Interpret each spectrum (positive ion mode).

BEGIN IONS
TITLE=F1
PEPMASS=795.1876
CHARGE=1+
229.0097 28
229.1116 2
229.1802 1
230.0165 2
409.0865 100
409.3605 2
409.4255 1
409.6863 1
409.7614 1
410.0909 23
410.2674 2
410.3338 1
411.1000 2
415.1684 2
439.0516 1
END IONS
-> Composition C40H36NaO16+; not identified further. RT 13.0 min.
Peak assignments: 229.0097 C10H6NaO5+

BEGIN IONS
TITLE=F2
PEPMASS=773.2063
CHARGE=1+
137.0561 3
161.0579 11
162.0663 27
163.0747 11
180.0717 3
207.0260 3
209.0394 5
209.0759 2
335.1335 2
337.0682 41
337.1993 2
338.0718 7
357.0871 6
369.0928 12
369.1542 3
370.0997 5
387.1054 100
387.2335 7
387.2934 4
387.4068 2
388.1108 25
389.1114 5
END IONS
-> Composition C40H37O16+; not identified further. Another ion of the same compound would help confirm this. RT 13.0 min.
Peak assignments: 387.1054 C20H19O8+; 369.0928 C20H17O7+; 337.0682 C19H13O6+; 163.0747 C10H11O2+; 162.0663 C10H10O2+•; 161.0579 C10H9O2+

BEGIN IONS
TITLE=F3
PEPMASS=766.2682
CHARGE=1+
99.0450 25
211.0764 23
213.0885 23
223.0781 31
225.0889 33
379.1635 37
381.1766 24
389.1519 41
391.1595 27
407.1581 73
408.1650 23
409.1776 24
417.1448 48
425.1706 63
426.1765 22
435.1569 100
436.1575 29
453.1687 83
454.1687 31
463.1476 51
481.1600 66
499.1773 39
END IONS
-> Composition C39H44NO15+; not identified further. RT 15.2 min.
Peak assignments: 499.1773 C23H31O12+; 481.1600 C30H25O6+; 454.1687 C21H28NO10+; 453.1687 C29H25O5+; 435.1569 C29H23O4+; 425.1706 C28H25O4+; 417.1448 C29H21O3+; 409.1776 C28H25O3+; 408.1650 C20H26NO8+; 391.1595 C17H27O10+; 389.1519 C28H21O2+; 379.1635 C19H25NO7+•; 213.0885 C14H13O2+

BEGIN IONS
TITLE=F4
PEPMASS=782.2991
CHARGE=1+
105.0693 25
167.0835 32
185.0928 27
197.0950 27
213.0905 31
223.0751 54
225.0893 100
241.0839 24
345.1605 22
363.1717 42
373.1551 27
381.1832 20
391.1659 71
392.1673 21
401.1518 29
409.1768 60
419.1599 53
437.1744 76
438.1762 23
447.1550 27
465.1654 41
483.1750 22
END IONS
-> Composition C40H48NO15+; not identified further. RT 15.3 min.
Peak assignments: 483.1750 C30H27O6+; 465.1654 C30H25O5+; 437.1744 C29H25O4+; 419.1599 C29H23O3+; 409.1768 C28H25O3+; 401.1518 C29H21O2+; 391.1659 C28H23O2+; 381.1832 C27H25O2+; 373.1551 C28H21O+; 363.1717 C27H23O+; 345.1605 C27H21+; 241.0839 C15H13O3+; 223.0751 C15H11O2+; 213.0905 C14H13O2+; 197.0950 C14H13O+; 167.0835 C13H11+; 105.0693 C8H9+

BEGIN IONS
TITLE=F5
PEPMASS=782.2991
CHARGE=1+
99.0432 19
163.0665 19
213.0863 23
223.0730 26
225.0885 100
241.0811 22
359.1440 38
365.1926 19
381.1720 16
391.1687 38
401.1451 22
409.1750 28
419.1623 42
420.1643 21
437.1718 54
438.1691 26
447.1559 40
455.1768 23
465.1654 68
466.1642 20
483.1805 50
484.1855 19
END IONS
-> Composition C40H48NO15+; not identified further. Class: Prenol lipids. RT 15.8 min.
Peak assignments: 466.1642 C29H24NO5+; 465.1654 C30H25O5+; 438.1691 C28H24NO4+; 437.1718 C29H25O4+; 419.1623 C29H23O3+; 409.1750 C28H25O3+; 391.1687 C28H23O2+; 381.1720 C16H29O10+; 365.1926 C20H29O6+; 359.1440 C27H19O+; 223.0730 C15H11O2+; 99.0432 C5H7O2+

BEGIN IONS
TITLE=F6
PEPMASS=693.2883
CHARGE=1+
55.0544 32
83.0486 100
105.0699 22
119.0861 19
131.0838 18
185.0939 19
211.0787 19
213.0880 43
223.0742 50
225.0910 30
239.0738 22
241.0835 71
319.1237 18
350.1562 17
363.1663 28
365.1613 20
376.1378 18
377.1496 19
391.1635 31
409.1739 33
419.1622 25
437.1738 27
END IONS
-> Ion C38H45O12+, likely [M+H]+ of C38H44O12; structure open. RT 18.9 min.
Peak assignments: 437.1738 C29H25O4+; 377.1496 C27H21O2+; 319.1237 C10H23O11+; 241.0835 C15H13O3+; 239.0738 C8H15O8+; 223.0742 C15H11O2+; 211.0787 C7H15O7+; 185.0939 C13H13O+; 131.0838 C10H11+; 119.0861 C9H11+; 105.0699 C8H9+; 83.0486 C5H7O+; 55.0544 C4H7+

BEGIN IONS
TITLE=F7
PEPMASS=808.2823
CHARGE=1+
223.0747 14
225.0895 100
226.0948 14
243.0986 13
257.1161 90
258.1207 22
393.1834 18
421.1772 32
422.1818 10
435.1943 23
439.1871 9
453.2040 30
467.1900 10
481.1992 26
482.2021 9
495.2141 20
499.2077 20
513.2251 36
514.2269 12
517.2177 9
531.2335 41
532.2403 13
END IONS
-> Ion C38H50NO16S+, likely [M+NH4]+ of C38H46O16S; structure open. RT 21.9 min.
Peak assignments: 499.2077 C31H31O6+; 481.1992 C28H33O5S+; 439.1871 C29H27O4+; 421.1772 C29H25O3+; 257.1161 C16H17O3+; 243.0986 C15H15O3+; 223.0747 C15H11O2+

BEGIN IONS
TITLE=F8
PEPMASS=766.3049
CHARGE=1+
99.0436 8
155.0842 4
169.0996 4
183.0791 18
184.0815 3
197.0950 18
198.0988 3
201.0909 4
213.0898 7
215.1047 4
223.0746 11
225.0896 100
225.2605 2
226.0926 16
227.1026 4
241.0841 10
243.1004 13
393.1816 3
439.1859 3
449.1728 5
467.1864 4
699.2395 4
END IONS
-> Ion C40H48NO14+, likely [M+NH4]+ of C40H44O14; structure open. Class: Prenol lipids. RT 23.7 min.
Peak assignments: 699.2395 C39H39O12+ (CH9NO2 lost); 449.1728 C30H25O4+; 243.1004 C15H15O3+; 241.0841 C15H13O3+; 223.0746 C15H11O2+; 215.1047 C14H15O2+; 213.0898 C14H13O2+; 201.0909 C13H13O2+; 197.0950 C14H13O+; 183.0791 C13H11O+; 99.0436 C5H7O2+

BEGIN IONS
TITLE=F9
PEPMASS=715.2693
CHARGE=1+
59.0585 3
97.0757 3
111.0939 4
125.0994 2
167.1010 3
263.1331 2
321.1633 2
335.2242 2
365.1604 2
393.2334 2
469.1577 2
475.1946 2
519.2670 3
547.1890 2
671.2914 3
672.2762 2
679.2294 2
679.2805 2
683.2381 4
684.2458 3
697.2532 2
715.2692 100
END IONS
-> Ion C38H44NaO12+, likely [M+Na]+ of C38H44O12; structure open. Another ion of the same compound would help confirm this. RT 24.1 min.
Peak assignments: 715.2692 C38H44NaO12+ precursor; 697.2532 C38H42NaO11+ (H2O lost); 684.2458 C37H41NaO11+•; 683.2381 C37H40NaO11+ (CH4O lost); 547.1890 C29H32NaO9+; 469.1577 C27H26NaO6+; 365.1604 C19H25O7+

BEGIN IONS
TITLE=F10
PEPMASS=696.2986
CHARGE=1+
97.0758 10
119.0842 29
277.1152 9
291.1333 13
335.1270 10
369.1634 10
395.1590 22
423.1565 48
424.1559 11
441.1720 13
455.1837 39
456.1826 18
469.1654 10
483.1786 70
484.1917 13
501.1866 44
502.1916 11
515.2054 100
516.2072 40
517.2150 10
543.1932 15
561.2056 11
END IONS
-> Composition C37H46NO12+; not identified further. RT 24.2 min.
Peak assignments: 561.2056 C32H33O9+; 515.2054 C31H31O7+; 501.1866 C30H29O7+; 469.1654 C22H29O11+; 456.1826 C21H30NO10+; 455.1837 C29H27O5+; 441.1720 C21H29O10+; 369.1634 C29H21+; 335.1270 C21H19O4+; 119.0842 C9H11+

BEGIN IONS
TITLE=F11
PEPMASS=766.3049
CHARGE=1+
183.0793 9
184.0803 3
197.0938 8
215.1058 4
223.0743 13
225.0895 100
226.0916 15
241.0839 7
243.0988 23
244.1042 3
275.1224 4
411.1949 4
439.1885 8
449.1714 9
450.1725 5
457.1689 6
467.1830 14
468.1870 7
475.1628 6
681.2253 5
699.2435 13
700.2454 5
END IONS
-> Ion C40H48NO14+, likely [M+NH4]+ of C40H44O14; structure open. RT 24.5 min.
Peak assignments: 699.2435 C39H39O12+ (CH9NO2 lost); 681.2253 C39H37O11+ (CH11NO3 lost); 468.1870 C22H30NO10+; 467.1830 C30H27O5+; 457.1689 C21H29O11+; 450.1725 C22H28NO9+; 449.1714 C30H25O4+; 439.1885 C29H27O4+; 243.0988 C15H15O3+; 241.0839 C15H13O3+; 223.0743 C15H11O2+; 197.0938 C14H13O+; 183.0793 C13H11O+

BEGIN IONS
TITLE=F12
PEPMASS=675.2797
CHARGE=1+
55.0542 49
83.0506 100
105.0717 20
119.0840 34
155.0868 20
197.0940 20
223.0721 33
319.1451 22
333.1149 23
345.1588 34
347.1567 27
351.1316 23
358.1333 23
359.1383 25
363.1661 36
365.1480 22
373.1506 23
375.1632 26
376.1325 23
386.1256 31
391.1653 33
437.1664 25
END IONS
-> Unknown. RT 25.5 min.

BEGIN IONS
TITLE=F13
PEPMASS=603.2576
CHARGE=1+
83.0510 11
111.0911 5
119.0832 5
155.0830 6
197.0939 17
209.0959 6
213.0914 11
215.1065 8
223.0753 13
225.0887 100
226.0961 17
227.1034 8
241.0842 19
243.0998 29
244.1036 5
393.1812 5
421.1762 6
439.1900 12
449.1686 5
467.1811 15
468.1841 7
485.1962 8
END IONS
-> No confident match or formula. RT 26.0 min.

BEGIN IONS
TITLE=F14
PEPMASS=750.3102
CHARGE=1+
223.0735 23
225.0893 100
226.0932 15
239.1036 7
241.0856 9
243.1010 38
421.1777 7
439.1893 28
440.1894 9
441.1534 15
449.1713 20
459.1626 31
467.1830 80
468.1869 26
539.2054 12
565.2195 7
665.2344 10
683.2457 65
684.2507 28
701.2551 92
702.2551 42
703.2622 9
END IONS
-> Composition C40H48NO13+; not identified further. RT 26.7 min.
Peak assignments: 702.2551 C38H40NO12+ (C2H8O lost); 701.2551 C39H41O12+ (CH7NO lost); 683.2457 C39H39O11+ (CH9NO2 lost); 665.2344 C39H37O10+ (CH11NO3 lost); 467.1830 C30H27O5+; 459.1626 C24H27O9+; 449.1713 C30H25O4+; 441.1534 C24H25O8+; 440.1894 C21H30NO9+; 439.1893 C29H27O4+; 421.1777 C29H25O3+; 243.1010 C15H15O3+; 241.0856 C15H13O3+; 239.1036 C16H15O2+; 223.0735 C15H11O2+

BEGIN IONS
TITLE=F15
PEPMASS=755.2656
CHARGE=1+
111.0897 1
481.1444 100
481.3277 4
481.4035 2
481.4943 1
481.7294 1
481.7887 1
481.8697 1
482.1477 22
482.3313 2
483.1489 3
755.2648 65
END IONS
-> Ion C40H44NaO13+, likely [M+Na]+ of C40H44O13; structure open. Another ion of the same compound would help confirm this. RT 26.7 min.

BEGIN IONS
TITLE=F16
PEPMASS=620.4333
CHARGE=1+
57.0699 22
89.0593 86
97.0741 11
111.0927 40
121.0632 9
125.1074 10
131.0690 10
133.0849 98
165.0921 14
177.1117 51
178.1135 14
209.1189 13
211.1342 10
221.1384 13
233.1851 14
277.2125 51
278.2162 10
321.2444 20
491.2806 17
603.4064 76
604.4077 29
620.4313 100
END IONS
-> Composition C32H62NO10+; not identified further. RT 44.3 min.
Peak assignments: 620.4313 C32H62NO10+ precursor; 603.4064 C32H59O10+ (NH3 lost); 491.2806 C24H43O10+; 321.2444 C23H31N+•; 221.1384 C10H21O5+; 211.1342 C15H17N+•; 209.1189 C15H15N+•; 177.1117 C8H17O4+; 133.0849 C6H13O3+; 131.0690 C6H11O3+; 121.0632 C8H9O+; 89.0593 C4H9O2+; 57.0699 C4H9+

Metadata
Sample origin: Sarcandra hainanensis
Instrument: 6520B Q-TOF LC/MS
Material: plant extract
Data set: UPLC-MS/MS data of Sarcandra hainanensis extract
